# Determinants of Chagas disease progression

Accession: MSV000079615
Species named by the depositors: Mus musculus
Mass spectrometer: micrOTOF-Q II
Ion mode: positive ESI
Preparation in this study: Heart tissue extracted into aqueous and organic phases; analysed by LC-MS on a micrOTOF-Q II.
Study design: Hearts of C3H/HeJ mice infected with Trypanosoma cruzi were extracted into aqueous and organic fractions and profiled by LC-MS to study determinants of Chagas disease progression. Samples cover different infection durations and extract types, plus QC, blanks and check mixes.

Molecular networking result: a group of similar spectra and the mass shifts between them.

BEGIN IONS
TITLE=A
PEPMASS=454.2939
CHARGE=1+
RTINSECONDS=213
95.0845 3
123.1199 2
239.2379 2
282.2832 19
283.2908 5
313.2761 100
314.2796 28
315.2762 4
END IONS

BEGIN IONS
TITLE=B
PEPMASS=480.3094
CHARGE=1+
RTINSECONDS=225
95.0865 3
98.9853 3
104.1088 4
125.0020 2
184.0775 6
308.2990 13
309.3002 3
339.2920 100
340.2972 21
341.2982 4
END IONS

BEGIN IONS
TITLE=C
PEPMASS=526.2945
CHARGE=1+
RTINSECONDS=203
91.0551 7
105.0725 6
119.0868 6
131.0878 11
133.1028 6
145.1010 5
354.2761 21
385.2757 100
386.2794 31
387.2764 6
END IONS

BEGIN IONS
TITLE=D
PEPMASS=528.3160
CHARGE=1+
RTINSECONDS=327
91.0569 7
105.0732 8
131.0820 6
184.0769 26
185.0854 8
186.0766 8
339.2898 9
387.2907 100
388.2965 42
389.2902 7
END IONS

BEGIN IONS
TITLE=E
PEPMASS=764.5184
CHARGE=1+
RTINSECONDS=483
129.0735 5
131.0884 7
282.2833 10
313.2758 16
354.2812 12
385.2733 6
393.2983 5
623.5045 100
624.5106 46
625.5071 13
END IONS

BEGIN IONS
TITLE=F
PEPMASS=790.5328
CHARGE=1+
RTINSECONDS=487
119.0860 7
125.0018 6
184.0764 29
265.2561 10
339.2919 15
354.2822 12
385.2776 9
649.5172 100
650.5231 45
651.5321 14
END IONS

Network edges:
C to D: +2.0215, +H2
C to E: +238.2239, +C16H30O
E to F: +26.0144, +C2H2
A to E: +310.2245, +C22H30O
A to B: +26.0155, +C2H2

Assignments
C: Lipid: LPE 22:6 (C27H44NO7P, [M+H]+).
D: The ion is C27H47NO7P+. Class: Glycerophospholipids.
E: Ion C43H75NO8P+, likely [M+H]+ of C43H74NO8P; structure open. Class: Glycerophospholipids.
F: Level 4: C45H77NO8P+.
A: Fragments are those of a lysophosphatidylethanolamine. Mass fits LPE 16:0, C21H44NO7P, as [M+H]+.
B: The ion is C23H47NO7P+. Class: Glycerophospholipids.
